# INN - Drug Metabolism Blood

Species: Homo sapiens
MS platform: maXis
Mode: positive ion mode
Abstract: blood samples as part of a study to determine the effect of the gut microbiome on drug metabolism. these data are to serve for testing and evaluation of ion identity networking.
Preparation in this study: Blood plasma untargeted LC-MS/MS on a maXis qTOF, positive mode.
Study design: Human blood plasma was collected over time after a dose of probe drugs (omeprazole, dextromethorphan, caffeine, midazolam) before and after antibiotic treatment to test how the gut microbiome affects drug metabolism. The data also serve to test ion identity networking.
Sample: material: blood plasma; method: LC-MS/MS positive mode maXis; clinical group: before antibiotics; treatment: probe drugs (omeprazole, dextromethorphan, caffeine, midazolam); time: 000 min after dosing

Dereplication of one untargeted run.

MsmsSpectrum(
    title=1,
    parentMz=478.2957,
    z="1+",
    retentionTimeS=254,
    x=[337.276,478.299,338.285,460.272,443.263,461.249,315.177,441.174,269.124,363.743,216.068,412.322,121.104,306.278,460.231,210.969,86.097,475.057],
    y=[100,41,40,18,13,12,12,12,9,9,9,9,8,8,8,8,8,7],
    ion=["C21H37O3+","","C17H41NO3P+","","","","","","","","C12H10NO3+","","","C20H36NO+","","","",""]
)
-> [M+H]+ of LPE 18:2, C23H44NO7P (rule-based lipid annotation). The chain is known only by its carbons and double bonds.

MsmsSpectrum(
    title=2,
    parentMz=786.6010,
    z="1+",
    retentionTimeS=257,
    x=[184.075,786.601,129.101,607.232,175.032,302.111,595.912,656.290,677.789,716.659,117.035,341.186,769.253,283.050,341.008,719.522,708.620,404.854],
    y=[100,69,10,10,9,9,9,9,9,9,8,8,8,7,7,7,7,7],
    ion=["","C44H85NO8P+ precursor","","","","","","","","","C8H5O+","","","","","","",""]
)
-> Fragments are those of a phosphatidylcholine. Mass fits PC 36:2, C44H84NO8P, as [M+H]+.

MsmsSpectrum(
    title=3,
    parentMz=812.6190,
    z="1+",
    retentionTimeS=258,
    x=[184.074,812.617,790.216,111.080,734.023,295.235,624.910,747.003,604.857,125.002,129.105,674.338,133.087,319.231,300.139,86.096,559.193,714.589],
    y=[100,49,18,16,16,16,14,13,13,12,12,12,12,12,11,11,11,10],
    ion=["","","","C7H11O+","","","","","","C2H6O4P+","","","","","","C5H12N+","",""]
)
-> PC 38:3, C46H86NO8P, [M+H]+; phosphatidylcholine by its class-specific fragments.

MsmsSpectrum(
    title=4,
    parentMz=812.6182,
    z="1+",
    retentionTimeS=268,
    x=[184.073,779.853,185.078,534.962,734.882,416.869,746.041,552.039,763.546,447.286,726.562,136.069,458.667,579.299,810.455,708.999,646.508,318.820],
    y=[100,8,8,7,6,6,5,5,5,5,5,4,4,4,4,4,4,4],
    ion=["C5H15NO4P+","","","","","","","","","C23H44O6P+","","","","","","","",""]
)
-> phosphatidylcholine; PC 38:3; C46H86NO8P; [M+H]+.

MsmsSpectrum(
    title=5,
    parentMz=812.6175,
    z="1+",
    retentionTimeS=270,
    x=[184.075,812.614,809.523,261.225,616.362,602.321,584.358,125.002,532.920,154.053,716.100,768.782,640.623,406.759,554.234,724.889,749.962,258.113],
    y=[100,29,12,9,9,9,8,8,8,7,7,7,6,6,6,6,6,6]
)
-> PC 38:3, C46H86NO8P, [M+H]+; phosphatidylcholine by its class-specific fragments.

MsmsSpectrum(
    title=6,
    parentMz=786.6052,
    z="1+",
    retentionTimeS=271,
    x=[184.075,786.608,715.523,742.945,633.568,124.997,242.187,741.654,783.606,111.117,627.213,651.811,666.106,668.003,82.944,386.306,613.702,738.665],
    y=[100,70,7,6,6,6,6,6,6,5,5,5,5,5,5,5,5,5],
    ion=["","C44H85NO8P+ precursor","C40H76O8P+ (loss of C4H9N)","","","","","","","C8H15+","","","","","","C25H40NO2+","",""]
)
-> Level 3: PC 36:2 | C44H84NO8P | [M+H]+.

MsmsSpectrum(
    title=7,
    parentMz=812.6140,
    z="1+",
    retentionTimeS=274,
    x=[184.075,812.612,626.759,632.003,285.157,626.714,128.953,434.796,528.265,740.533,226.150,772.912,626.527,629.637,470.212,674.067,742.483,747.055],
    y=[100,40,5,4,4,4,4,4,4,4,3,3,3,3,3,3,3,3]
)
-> PC 38:3, C46H86NO8P, [M+H]+; phosphatidylcholine by its class-specific fragments.

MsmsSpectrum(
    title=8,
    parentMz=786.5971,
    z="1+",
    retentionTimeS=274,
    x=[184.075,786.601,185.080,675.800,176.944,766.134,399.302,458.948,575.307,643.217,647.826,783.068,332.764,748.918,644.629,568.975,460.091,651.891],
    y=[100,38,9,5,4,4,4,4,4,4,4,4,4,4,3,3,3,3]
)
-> Lipid: PC 36:2 (C44H84NO8P, [M+H]+).

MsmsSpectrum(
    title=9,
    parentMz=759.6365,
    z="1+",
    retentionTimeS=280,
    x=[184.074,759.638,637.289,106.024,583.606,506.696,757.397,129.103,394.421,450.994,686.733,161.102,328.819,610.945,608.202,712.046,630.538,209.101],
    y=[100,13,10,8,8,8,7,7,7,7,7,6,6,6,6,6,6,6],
    ion=["","C43H88N2O6P+ precursor","","","","","","C6H13N2O+","","","","","","","","","",""]
)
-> Lipid: SM 38:1;O2 (C43H87N2O6P, [M+H]+).

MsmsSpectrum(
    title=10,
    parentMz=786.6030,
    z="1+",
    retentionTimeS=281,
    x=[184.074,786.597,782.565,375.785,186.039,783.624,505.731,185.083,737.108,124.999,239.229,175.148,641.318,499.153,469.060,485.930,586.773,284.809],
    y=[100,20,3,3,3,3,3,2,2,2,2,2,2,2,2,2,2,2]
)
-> PC 36:2, C44H84NO8P, [M+H]+; phosphatidylcholine by its class-specific fragments. Sum composition; the individual chains are not resolved.

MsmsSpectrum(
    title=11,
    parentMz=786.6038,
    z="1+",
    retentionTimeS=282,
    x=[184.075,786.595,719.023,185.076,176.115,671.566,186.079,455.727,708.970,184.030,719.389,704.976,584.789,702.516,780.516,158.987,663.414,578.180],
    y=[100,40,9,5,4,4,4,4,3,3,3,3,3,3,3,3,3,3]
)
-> PC 36:2, C44H84NO8P, [M+H]+; phosphatidylcholine by its class-specific fragments.

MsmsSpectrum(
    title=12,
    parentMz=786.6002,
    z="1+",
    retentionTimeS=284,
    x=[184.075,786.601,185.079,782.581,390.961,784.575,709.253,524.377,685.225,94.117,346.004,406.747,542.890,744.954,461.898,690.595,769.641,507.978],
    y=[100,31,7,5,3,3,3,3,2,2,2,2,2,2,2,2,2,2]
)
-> [M+H]+ of PC 36:2, C44H84NO8P (rule-based lipid annotation).
